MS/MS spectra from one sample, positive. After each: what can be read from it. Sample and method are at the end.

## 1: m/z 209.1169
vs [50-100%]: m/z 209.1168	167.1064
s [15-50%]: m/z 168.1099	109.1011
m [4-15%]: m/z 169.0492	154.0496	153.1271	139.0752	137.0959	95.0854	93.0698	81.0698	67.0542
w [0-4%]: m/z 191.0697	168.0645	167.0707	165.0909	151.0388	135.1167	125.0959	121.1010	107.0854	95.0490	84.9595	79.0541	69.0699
Composition C12H17O3+; not identified further. Observed at 5.6 min.
Annotated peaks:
m/z 209.1168 C12H17O3+ precursor
m/z 167.1064 C10H15O2+
m/z 153.1271 C10H17O+
m/z 139.0752 C8H11O2+
m/z 137.0959 C9H13O+
m/z 109.1011 C8H13+
m/z 95.0854 C7H11+
m/z 93.0698 C7H9+
m/z 81.0698 C6H9+
m/z 67.0542 C5H7+

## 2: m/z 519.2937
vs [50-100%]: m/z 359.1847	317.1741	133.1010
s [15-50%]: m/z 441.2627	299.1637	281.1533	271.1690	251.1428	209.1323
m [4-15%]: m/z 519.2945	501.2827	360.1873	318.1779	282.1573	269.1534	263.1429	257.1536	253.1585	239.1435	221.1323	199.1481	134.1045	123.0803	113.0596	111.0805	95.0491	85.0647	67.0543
Composition C29H43O8+; not identified further. Likely class: Steroids and steroid derivatives. Observed at 5.4 min.
Annotated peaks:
m/z 519.2945 C29H43O8+ precursor
m/z 501.2827 C29H41O7+
m/z 441.2627 C27H37O5+
m/z 359.1847 C21H27O5+
m/z 317.1741 C19H25O4+
m/z 299.1637 C19H23O3+
m/z 281.1533 C19H21O2+
m/z 271.1690 C18H23O2+
m/z 269.1534 C18H21O2+
m/z 263.1429 C19H19O+
m/z 257.1536 C17H21O2+
m/z 253.1585 C18H21O+
m/z 251.1428 C18H19O+
m/z 239.1435 C17H19O+
m/z 221.1323 C17H17+
m/z 209.1323 C16H17+
m/z 199.1481 C15H19+
m/z 133.1010 C10H13+
m/z 123.0803 C8H11O+
m/z 113.0596 C6H9O2+
m/z 111.0805 C7H11O+
m/z 95.0491 C6H7O+
m/z 85.0647 C5H9O+
m/z 67.0543 C5H7+

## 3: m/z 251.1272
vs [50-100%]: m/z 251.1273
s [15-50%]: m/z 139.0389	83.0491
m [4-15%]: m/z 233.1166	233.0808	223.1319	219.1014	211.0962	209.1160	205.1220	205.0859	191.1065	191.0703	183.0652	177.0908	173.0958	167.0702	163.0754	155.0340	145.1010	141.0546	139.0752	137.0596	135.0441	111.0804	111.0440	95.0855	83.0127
C14H19O4+; most likely C14H18O4 as [M+H]+. No structure assigned. Likely class: Pyrans. Observed at 5.5 min.
Annotated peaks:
m/z 251.1273 C14H19O4+ precursor
m/z 233.1166 C14H17O3+
m/z 223.1319 C13H19O3+
m/z 219.1014 C13H15O3+
m/z 211.0962 C11H15O4+
m/z 205.1220 C13H17O2+
m/z 205.0859 C12H13O3+
m/z 191.1065 C12H15O2+
m/z 191.0703 C11H11O3+
m/z 183.0652 C9H11O4+
m/z 177.0908 C11H13O2+
m/z 173.0958 C12H13O+
m/z 167.0702 C9H11O3+
m/z 163.0754 C10H11O2+
m/z 155.0340 C7H7O4+
m/z 145.1010 C11H13+
m/z 141.0546 C7H9O3+
m/z 139.0752 C8H11O2+
m/z 139.0389 C7H7O3+
m/z 137.0596 C8H9O2+
m/z 135.0441 C8H7O2+
m/z 111.0804 C7H11O+
m/z 111.0440 C6H7O2+
m/z 95.0855 C7H11+
m/z 83.0491 C5H7O+
m/z 83.0127 C4H3O2+
Ranked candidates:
9% CC=C(C)C1OC1(C)c1cc(OC)c(C)c(=O)o1 as [M+H]+ (in silico)
3% COc1cc(C(C)(O)C=C(C)C(C)O)oc(=O)c1C as [M+H-H2O]+
88% none of these

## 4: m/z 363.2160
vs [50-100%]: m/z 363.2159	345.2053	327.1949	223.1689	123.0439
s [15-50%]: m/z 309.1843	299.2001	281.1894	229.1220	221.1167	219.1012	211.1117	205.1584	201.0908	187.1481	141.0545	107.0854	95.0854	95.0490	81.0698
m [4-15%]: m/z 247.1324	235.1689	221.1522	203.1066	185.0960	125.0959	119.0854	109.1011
C21H31O5+; most likely C21H30O5 as [M+H]+. No structure assigned. Likely class: Prenol lipids. Observed at 5.4 min.
Annotated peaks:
m/z 363.2159 C21H31O5+ precursor
m/z 345.2053 C21H29O4+
m/z 327.1949 C21H27O3+
m/z 309.1843 C21H25O2+
m/z 299.2001 C20H27O2+
m/z 281.1894 C20H25O+
m/z 247.1324 C15H19O3+
m/z 235.1689 C15H23O2+
m/z 229.1220 C15H17O2+
m/z 223.1689 C14H23O2+
m/z 221.1167 C13H17O3+
m/z 219.1012 C13H15O3+
m/z 205.1584 C14H21O+
m/z 203.1066 C13H15O2+
m/z 201.0908 C13H13O2+
m/z 187.1481 C14H19+
m/z 185.0960 C13H13O+
m/z 141.0545 C7H9O3+
m/z 125.0959 C8H13O+
m/z 123.0439 C7H7O2+
m/z 119.0854 C9H11+
m/z 109.1011 C8H13+
m/z 107.0854 C8H11+
m/z 95.0854 C7H11+
m/z 95.0490 C6H7O+
m/z 81.0698 C6H9+
Ranked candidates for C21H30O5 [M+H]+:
8% Tricycloalternarene K, CC(CCCC(C)C1=CCC2(C)OC3=C(CC12)C(=O)CCC3O)C(=O)O
4% CC(CCCC(C)C1=CCC2(C)OC3=C(CC12)C(=O)C(O)CC3)C(=O)O
3% CC(C=O)=CCCC(C)C1=CCC(C)(O)C1CC1=C(O)CCC(O)C1=O
85% none of these

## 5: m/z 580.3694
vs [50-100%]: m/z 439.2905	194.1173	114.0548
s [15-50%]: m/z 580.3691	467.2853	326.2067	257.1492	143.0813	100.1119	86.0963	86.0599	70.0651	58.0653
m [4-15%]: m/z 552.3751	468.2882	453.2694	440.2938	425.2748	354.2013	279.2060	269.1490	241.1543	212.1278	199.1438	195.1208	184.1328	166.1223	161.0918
Composition C29H50N5O7+; not identified further. Likely class: Peptidomimetics. Observed at 5.4 min.
Annotated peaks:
m/z 580.3691 C29H50N5O7+ precursor
m/z 552.3751 C28H50N5O6+
m/z 467.2853 C23H39N4O6+
m/z 453.2694 C22H37N4O6+
m/z 439.2905 C22H39N4O5+
m/z 425.2748 C21H37N4O5+
m/z 354.2013 C17H28N3O5+
m/z 326.2067 C16H28N3O4+
m/z 279.2060 C16H27N2O2+
m/z 269.1490 C13H21N2O4+
m/z 257.1492 C12H21N2O4+
m/z 241.1543 C12H21N2O3+
m/z 212.1278 C11H18NO3+
m/z 199.1438 C10H19N2O2+
m/z 194.1173 C11H16NO2+
m/z 184.1328 C10H18NO2+
m/z 166.1223 C10H16NO+
m/z 161.0918 C6H13N2O3+
m/z 143.0813 C6H11N2O2+
m/z 114.0548 C5H8NO2+
m/z 100.1119 C6H14N+
m/z 86.0963 C5H12N+
m/z 86.0599 C4H8NO+
m/z 70.0651 C4H8N+
m/z 58.0653 C3H8N+

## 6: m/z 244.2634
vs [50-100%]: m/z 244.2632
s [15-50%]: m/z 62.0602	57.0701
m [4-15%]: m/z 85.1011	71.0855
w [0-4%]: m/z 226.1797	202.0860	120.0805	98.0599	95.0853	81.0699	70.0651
Composition C15H34NO+; not identified further. Observed at 5.3 min.
Annotated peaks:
m/z 244.2632 C15H34NO+ precursor
m/z 85.1011 C6H13+
m/z 71.0855 C5H11+
m/z 70.0651 C4H8N+
m/z 62.0602 C2H8NO+
m/z 57.0701 C4H9+

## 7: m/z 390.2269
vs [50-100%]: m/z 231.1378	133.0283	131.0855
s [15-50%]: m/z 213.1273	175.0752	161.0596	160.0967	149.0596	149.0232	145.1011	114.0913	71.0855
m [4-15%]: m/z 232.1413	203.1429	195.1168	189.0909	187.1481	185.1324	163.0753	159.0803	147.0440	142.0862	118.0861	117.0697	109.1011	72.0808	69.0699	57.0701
Composition C22H32NO5+; not identified further. Likely class: Naphthofurans. Observed at 5.5 min.
Annotated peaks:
m/z 231.1378 C15H19O2+
m/z 213.1273 C15H17O+
m/z 203.1429 C14H19O+
m/z 195.1168 C15H15+
m/z 189.0909 C12H13O2+
m/z 187.1481 C14H19+
m/z 185.1324 C14H17+
m/z 175.0752 C11H11O2+
m/z 163.0753 C10H11O2+
m/z 161.0596 C10H9O2+
m/z 160.0967 C7H14NO3+
m/z 159.0803 C11H11O+
m/z 149.0596 C9H9O2+
m/z 149.0232 C8H5O3+
m/z 147.0440 C9H7O2+
m/z 145.1011 C11H13+
m/z 142.0862 C7H12NO2+
m/z 133.0283 C8H5O2+
m/z 131.0855 C10H11+
m/z 118.0861 C5H12NO2+
m/z 117.0697 C9H9+
m/z 114.0913 C6H12NO+
m/z 109.1011 C8H13+
m/z 72.0808 C4H10N+
m/z 71.0855 C5H11+
m/z 69.0699 C5H9+
m/z 57.0701 C4H9+

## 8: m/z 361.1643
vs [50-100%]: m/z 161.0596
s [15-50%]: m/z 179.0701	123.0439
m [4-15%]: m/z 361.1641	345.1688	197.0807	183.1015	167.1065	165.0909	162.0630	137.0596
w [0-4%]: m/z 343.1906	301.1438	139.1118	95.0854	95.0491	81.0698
Composition C20H25O6+; not identified further. Observed at 5.5 min.
Annotated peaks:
m/z 361.1641 C20H25O6+ precursor
m/z 197.0807 C10H13O4+
m/z 183.1015 C10H15O3+
m/z 179.0701 C10H11O3+
m/z 167.1065 C10H15O2+
m/z 165.0909 C10H13O2+
m/z 161.0596 C10H9O2+
m/z 137.0596 C8H9O2+
m/z 123.0439 C7H7O2+

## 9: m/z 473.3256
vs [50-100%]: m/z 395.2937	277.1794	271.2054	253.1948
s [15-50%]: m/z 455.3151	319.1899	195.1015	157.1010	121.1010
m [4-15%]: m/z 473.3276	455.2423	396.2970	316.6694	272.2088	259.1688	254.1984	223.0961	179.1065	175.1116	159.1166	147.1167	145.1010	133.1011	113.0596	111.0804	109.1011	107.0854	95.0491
Composition C29H45O5+; not identified further. Observed at 5.6 min.
Annotated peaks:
m/z 473.3276 C29H45O5+ precursor
m/z 455.3151 C29H43O4+
m/z 395.2937 C27H39O2+
m/z 319.1899 C19H27O4+
m/z 277.1794 C17H25O3+
m/z 271.2054 C19H27O+
m/z 259.1688 C17H23O2+
m/z 253.1948 C19H25+
m/z 223.0961 C12H15O4+
m/z 195.1015 C11H15O3+
m/z 179.1065 C11H15O2+
m/z 175.1116 C12H15O+
m/z 159.1166 C12H15+
m/z 157.1010 C12H13+
m/z 147.1167 C11H15+
m/z 145.1010 C11H13+
m/z 133.1011 C10H13+
m/z 121.1010 C9H13+
m/z 113.0596 C6H9O2+
m/z 111.0804 C7H11O+
m/z 109.1011 C8H13+
m/z 107.0854 C8H11+
m/z 95.0491 C6H7O+

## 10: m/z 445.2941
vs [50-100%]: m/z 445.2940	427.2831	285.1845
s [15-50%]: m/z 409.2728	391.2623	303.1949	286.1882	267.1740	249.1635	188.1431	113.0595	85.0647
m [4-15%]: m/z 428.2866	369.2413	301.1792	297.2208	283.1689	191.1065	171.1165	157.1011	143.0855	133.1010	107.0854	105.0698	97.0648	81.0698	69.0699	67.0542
Composition C27H41O5+; not identified further. Likely class: Steroids and steroid derivatives. Observed at 5.3 min.
Annotated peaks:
m/z 445.2940 C27H41O5+ precursor
m/z 427.2831 C27H39O4+
m/z 409.2728 C27H37O3+
m/z 391.2623 C27H35O2+
m/z 369.2413 C24H33O3+
m/z 303.1949 C19H27O3+
m/z 301.1792 C19H25O3+
m/z 297.2208 C21H29O+
m/z 285.1845 C19H25O2+
m/z 283.1689 C19H23O2+
m/z 267.1740 C19H23O+
m/z 191.1065 C12H15O2+
m/z 171.1165 C13H15+
m/z 157.1011 C12H13+
m/z 143.0855 C11H11+
m/z 133.1010 C10H13+
m/z 113.0595 C6H9O2+
m/z 107.0854 C8H11+
m/z 105.0698 C8H9+
m/z 97.0648 C6H9O+
m/z 85.0647 C5H9O+
m/z 81.0698 C6H9+
m/z 69.0699 C5H9+
m/z 67.0542 C5H7+

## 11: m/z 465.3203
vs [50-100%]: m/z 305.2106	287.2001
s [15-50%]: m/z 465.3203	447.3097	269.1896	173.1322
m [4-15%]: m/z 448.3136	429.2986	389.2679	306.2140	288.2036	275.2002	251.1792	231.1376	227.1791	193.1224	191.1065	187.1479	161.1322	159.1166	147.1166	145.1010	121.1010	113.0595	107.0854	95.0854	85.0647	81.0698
Composition C27H45O6+; not identified further. Likely class: Steroids and steroid derivatives. Observed at 5.5 min.
Annotated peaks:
m/z 465.3203 C27H45O6+ precursor
m/z 447.3097 C27H43O5+
m/z 429.2986 C27H41O4+
m/z 389.2679 C24H37O4+
m/z 305.2106 C19H29O3+
m/z 287.2001 C19H27O2+
m/z 275.2002 C18H27O2+
m/z 251.1792 C19H23+
m/z 231.1376 C15H19O2+
m/z 227.1791 C17H23+
m/z 193.1224 C12H17O2+
m/z 191.1065 C12H15O2+
m/z 187.1479 C14H19+
m/z 173.1322 C13H17+
m/z 161.1322 C12H17+
m/z 159.1166 C12H15+
m/z 147.1166 C11H15+
m/z 145.1010 C11H13+
m/z 121.1010 C9H13+
m/z 113.0595 C6H9O2+
m/z 107.0854 C8H11+
m/z 95.0854 C7H11+
m/z 85.0647 C5H9O+
m/z 81.0698 C6H9+

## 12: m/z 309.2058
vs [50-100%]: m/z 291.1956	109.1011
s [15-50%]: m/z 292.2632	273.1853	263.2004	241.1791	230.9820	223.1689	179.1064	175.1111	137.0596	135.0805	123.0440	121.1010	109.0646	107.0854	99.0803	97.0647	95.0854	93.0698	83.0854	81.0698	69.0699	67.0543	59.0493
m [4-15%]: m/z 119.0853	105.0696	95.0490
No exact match. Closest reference: FA 18:2;O3 ([M+H-2H2O]+ 293.2111), shifted by +15.9949 (+O). 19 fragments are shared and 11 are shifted. That gives C18H29O4+. The scaffold is a hypothesis. Observed at 5.4 min.
Annotated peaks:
m/z 291.1956 C18H27O3+
m/z 273.1853 C18H25O2+
m/z 263.2004 C17H27O2+
m/z 179.1064 C11H15O2+
m/z 175.1111 C12H15O+
m/z 137.0596 C8H9O2+
m/z 135.0805 C9H11O+
m/z 123.0440 C7H7O2+
m/z 121.1010 C9H13+
m/z 119.0853 C9H11+
m/z 109.1011 C8H13+
m/z 109.0646 C7H9O+
m/z 107.0854 C8H11+
m/z 105.0696 C8H9+
m/z 99.0803 C6H11O+
m/z 97.0647 C6H9O+
m/z 95.0854 C7H11+
m/z 95.0490 C6H7O+
m/z 93.0698 C7H9+
m/z 83.0854 C6H11+
m/z 81.0698 C6H9+
m/z 69.0699 C5H9+
m/z 67.0543 C5H7+

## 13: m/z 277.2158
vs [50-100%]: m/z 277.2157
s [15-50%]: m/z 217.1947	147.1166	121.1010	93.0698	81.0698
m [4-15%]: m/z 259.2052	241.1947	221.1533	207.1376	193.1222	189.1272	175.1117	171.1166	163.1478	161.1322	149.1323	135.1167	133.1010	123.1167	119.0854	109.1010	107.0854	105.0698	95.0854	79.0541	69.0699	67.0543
Composition C18H29O2+; not identified further. Likely class: Fatty Acyls. Observed at 5.4 min.
Annotated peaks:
m/z 277.2157 C18H29O2+ precursor
m/z 259.2052 C18H27O+
m/z 241.1947 C18H25+
m/z 221.1533 C14H21O2+
m/z 217.1947 C16H25+
m/z 207.1376 C13H19O2+
m/z 193.1222 C12H17O2+
m/z 189.1272 C13H17O+
m/z 175.1117 C12H15O+
m/z 163.1478 C12H19+
m/z 161.1322 C12H17+
m/z 149.1323 C11H17+
m/z 147.1166 C11H15+
m/z 135.1167 C10H15+
m/z 133.1010 C10H13+
m/z 123.1167 C9H15+
m/z 121.1010 C9H13+
m/z 119.0854 C9H11+
m/z 109.1010 C8H13+
m/z 107.0854 C8H11+
m/z 105.0698 C8H9+
m/z 95.0854 C7H11+
m/z 93.0698 C7H9+
m/z 81.0698 C6H9+
m/z 79.0541 C6H7+
m/z 69.0699 C5H9+
m/z 67.0543 C5H7+

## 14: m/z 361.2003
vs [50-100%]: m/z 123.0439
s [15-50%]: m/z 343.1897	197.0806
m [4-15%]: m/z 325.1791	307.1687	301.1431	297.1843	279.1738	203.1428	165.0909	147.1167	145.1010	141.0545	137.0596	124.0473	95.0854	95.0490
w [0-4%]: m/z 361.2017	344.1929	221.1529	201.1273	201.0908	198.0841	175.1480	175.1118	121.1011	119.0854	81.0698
Composition C21H29O5+; not identified further. Likely class: Prenol lipids. Observed at 5.3 min.
Annotated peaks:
m/z 361.2017 C21H29O5+ precursor
m/z 343.1897 C21H27O4+
m/z 325.1791 C21H25O3+
m/z 307.1687 C21H23O2+
m/z 301.1431 C18H21O4+
m/z 297.1843 C20H25O2+
m/z 279.1738 C20H23O+
m/z 203.1428 C14H19O+
m/z 197.0806 C10H13O4+
m/z 165.0909 C10H13O2+
m/z 147.1167 C11H15+
m/z 145.1010 C11H13+
m/z 141.0545 C7H9O3+
m/z 137.0596 C8H9O2+
m/z 123.0439 C7H7O2+
m/z 95.0854 C7H11+
m/z 95.0490 C6H7O+

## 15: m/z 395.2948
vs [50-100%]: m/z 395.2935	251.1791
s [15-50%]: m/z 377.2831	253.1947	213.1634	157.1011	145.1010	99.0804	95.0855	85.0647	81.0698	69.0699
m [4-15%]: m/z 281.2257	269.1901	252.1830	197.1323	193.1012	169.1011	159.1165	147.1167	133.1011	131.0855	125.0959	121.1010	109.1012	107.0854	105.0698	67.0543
Composition C27H39O2+; not identified further. Observed at 5.3 min.
Annotated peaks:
m/z 395.2935 C27H39O2+ precursor
m/z 377.2831 C27H37O+
m/z 281.2257 C21H29+
m/z 269.1901 C19H25O+
m/z 253.1947 C19H25+
m/z 251.1791 C19H23+
m/z 213.1634 C16H21+
m/z 197.1323 C15H17+
m/z 193.1012 C15H13+
m/z 169.1011 C13H13+
m/z 159.1165 C12H15+
m/z 157.1011 C12H13+
m/z 147.1167 C11H15+
m/z 145.1010 C11H13+
m/z 133.1011 C10H13+
m/z 131.0855 C10H11+
m/z 125.0959 C8H13O+
m/z 121.1010 C9H13+
m/z 109.1012 C8H13+
m/z 107.0854 C8H11+
m/z 105.0698 C8H9+
m/z 99.0804 C6H11O+
m/z 95.0855 C7H11+
m/z 85.0647 C5H9O+
m/z 81.0698 C6H9+
m/z 69.0699 C5H9+
m/z 67.0543 C5H7+

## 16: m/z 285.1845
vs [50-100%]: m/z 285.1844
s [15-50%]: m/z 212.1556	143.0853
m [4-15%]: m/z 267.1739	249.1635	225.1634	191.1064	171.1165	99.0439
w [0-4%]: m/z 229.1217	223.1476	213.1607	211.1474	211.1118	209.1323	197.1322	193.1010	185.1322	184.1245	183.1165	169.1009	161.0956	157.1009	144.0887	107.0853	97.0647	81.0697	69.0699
Composition C19H25O2+; not identified further. Observed at 5.4 min.
Annotated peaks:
m/z 285.1844 C19H25O2+ precursor
m/z 267.1739 C19H23O+
m/z 249.1635 C19H21+
m/z 229.1217 C15H17O2+
m/z 225.1634 C17H21+
m/z 223.1476 C17H19+
m/z 212.1556 C16H20+•
m/z 211.1474 C16H19+
m/z 211.1118 C15H15O+
m/z 209.1323 C16H17+
m/z 197.1322 C15H17+
m/z 191.1064 C12H15O2+
m/z 185.1322 C14H17+
m/z 183.1165 C14H15+
m/z 171.1165 C13H15+
m/z 169.1009 C13H13+
m/z 161.0956 C11H13O+
m/z 157.1009 C12H13+
m/z 143.0853 C11H11+
m/z 107.0853 C8H11+
m/z 99.0439 C5H7O2+
m/z 97.0647 C6H9O+
m/z 81.0697 C6H9+
m/z 69.0699 C5H9+

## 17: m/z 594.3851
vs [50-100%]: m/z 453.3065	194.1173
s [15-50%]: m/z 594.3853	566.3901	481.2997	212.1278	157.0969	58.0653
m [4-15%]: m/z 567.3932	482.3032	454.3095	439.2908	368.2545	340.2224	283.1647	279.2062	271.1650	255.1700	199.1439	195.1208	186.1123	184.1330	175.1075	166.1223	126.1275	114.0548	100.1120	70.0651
C30H52N5O7+; most likely C30H51N5O7 as [M+H]+. No structure assigned. Likely class: Peptidomimetics. Observed at 5.4 min.
Annotated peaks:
m/z 594.3853 C30H52N5O7+ precursor
m/z 566.3901 C29H52N5O6+
m/z 453.3065 C23H41N4O5+
m/z 439.2908 C22H39N4O5+
m/z 368.2545 C19H34N3O4+
m/z 340.2224 C17H30N3O4+
m/z 283.1647 C14H23N2O4+
m/z 279.2062 C16H27N2O2+
m/z 271.1650 C13H23N2O4+
m/z 255.1700 C13H23N2O3+
m/z 212.1278 C11H18NO3+
m/z 199.1439 C10H19N2O2+
m/z 194.1173 C11H16NO2+
m/z 186.1123 C9H16NO3+
m/z 184.1330 C10H18NO2+
m/z 175.1075 C7H15N2O3+
m/z 166.1223 C10H16NO+
m/z 157.0969 C7H13N2O2+
m/z 126.1275 C8H16N+
m/z 114.0548 C5H8NO2+
m/z 100.1120 C6H14N+
m/z 70.0651 C4H8N+
m/z 58.0653 C3H8N+
Ranked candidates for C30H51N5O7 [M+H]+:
11% Destruxin B, CCC(C)C1N=C(O)C2CCCN2C(=O)C(CC(C)C)OC(=O)CCN=C(O)C(C)N(C)C(=O)C(C(C)C)N(C)C1=O
4% Bursaphelocide-B, CCC(C)C1N=C(O)C2CCCN2C(=O)C(C(C)CC)OC(=O)CCN=C(O)C(C)N(C)C(=O)C(C(C)C)N(C)C1=O
85% none of these

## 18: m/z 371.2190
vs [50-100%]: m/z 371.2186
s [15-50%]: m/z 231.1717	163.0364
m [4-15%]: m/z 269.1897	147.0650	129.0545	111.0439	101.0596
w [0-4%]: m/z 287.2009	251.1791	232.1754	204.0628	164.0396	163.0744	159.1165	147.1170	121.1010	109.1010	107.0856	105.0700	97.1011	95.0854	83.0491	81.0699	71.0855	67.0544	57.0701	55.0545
C21H32NaO4+; most likely C21H32O4 as [M+Na]+. No structure assigned. Observed at 5.5 min.
Annotated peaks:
m/z 371.2186 C21H32NaO4+ precursor
m/z 287.2009 C19H27O2+
m/z 269.1897 C19H25O+
m/z 251.1791 C19H23+
m/z 231.1717 C14H24NaO+
m/z 163.0744 C10H11O2+
m/z 163.0364 C7H8NaO3+
m/z 147.0650 C6H11O4+
m/z 129.0545 C6H9O3+
m/z 111.0439 C6H7O2+
m/z 101.0596 C5H9O2+
m/z 95.0854 C7H11+
m/z 81.0699 C6H9+
m/z 71.0855 C5H11+
m/z 57.0701 C4H9+

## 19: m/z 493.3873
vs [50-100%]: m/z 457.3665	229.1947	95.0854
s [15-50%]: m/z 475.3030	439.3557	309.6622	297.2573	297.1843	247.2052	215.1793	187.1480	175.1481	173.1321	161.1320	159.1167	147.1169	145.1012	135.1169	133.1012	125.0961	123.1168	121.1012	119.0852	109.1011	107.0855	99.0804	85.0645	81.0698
Tentative composition C30H53O5+. Observed at 5.3 min.
Annotated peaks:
m/z 457.3665 C30H49O3+
m/z 439.3557 C30H47O2+
m/z 247.2052 C17H27O+
m/z 229.1947 C17H25+
m/z 215.1793 C16H23+
m/z 187.1480 C14H19+
m/z 175.1481 C13H19+
m/z 173.1321 C13H17+
m/z 161.1320 C12H17+
m/z 159.1167 C12H15+
m/z 147.1169 C11H15+
m/z 145.1012 C11H13+
m/z 135.1169 C10H15+
m/z 133.1012 C10H13+
m/z 125.0961 C8H13O+
m/z 123.1168 C9H15+
m/z 121.1012 C9H13+
m/z 119.0852 C9H11+
m/z 109.1011 C8H13+
m/z 107.0855 C8H11+
m/z 99.0804 C6H11O+
m/z 95.0854 C7H11+
m/z 85.0645 C5H9O+
m/z 81.0698 C6H9+
Ranked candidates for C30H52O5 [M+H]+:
14% protopanaxatriol oxide II, CC(C)(O)C1CCC(C)(C2CCC3(C)C2C(O)CC2C4(C)CCC(O)C(C)(C)C4C(O)CC23C)O1
8% CC1(C)OC(C)(C2CCC3(C)C2C(O)CC2C4(C)CCC(O)C(C)(C)C4C(O)CC23C)CCC1O
78% none of these

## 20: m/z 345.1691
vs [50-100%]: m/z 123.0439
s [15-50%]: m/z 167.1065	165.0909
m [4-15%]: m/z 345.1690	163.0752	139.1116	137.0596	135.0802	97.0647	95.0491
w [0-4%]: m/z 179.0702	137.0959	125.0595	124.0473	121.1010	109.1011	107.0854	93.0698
Composition C20H25O5+; not identified further. Observed at 5.5 min.
Annotated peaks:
m/z 345.1690 C20H25O5+ precursor
m/z 167.1065 C10H15O2+
m/z 165.0909 C10H13O2+
m/z 163.0752 C10H11O2+
m/z 139.1116 C9H15O+
m/z 137.0596 C8H9O2+
m/z 135.0802 C9H11O+
m/z 123.0439 C7H7O2+
m/z 97.0647 C6H9O+
m/z 95.0491 C6H7O+

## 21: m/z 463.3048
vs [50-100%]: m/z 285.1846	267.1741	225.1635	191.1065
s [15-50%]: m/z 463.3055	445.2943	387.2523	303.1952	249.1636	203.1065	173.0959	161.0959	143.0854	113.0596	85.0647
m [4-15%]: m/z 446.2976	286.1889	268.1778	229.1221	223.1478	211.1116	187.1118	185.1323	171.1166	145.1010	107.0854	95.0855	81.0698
Composition C27H43O6+; not identified further. Likely class: Steroids and steroid derivatives. Observed at 5.4 min.
Annotated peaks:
m/z 463.3055 C27H43O6+ precursor
m/z 445.2943 C27H41O5+
m/z 387.2523 C24H35O4+
m/z 303.1952 C19H27O3+
m/z 285.1846 C19H25O2+
m/z 249.1636 C19H21+
m/z 229.1221 C15H17O2+
m/z 225.1635 C17H21+
m/z 223.1478 C17H19+
m/z 211.1116 C15H15O+
m/z 203.1065 C13H15O2+
m/z 191.1065 C12H15O2+
m/z 187.1118 C13H15O+
m/z 185.1323 C14H17+
m/z 173.0959 C12H13O+
m/z 171.1166 C13H15+
m/z 161.0959 C11H13O+
m/z 145.1010 C11H13+
m/z 143.0854 C11H11+
m/z 113.0596 C6H9O2+
m/z 107.0854 C8H11+
m/z 95.0855 C7H11+
m/z 85.0647 C5H9O+
m/z 81.0698 C6H9+

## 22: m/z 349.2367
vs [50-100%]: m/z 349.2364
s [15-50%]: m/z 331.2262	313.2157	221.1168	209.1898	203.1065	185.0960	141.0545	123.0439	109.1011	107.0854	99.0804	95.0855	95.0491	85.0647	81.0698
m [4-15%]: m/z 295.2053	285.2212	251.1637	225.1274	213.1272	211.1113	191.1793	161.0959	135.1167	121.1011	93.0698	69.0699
C21H33O4+; most likely C21H32O4 as [M+H]+. No structure assigned. Likely class: Prenol lipids. Observed at 5.5 min.
Annotated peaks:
m/z 349.2364 C21H33O4+ precursor
m/z 331.2262 C21H31O3+
m/z 313.2157 C21H29O2+
m/z 295.2053 C21H27O+
m/z 285.2212 C20H29O+
m/z 251.1637 C15H23O3+
m/z 221.1168 C13H17O3+
m/z 209.1898 C14H25O+
m/z 203.1065 C13H15O2+
m/z 191.1793 C14H23+
m/z 185.0960 C13H13O+
m/z 161.0959 C11H13O+
m/z 141.0545 C7H9O3+
m/z 135.1167 C10H15+
m/z 123.0439 C7H7O2+
m/z 121.1011 C9H13+
m/z 109.1011 C8H13+
m/z 107.0854 C8H11+
m/z 99.0804 C6H11O+
m/z 95.0855 C7H11+
m/z 95.0491 C6H7O+
m/z 93.0698 C7H9+
m/z 85.0647 C5H9O+
m/z 81.0698 C6H9+
m/z 69.0699 C5H9+

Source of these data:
Organism: Alternaria
Acquired on: Q Exactive
This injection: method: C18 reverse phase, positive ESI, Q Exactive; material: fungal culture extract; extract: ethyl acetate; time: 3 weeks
Dataset: Chemical and Genetic Fungal Diversity
Accession: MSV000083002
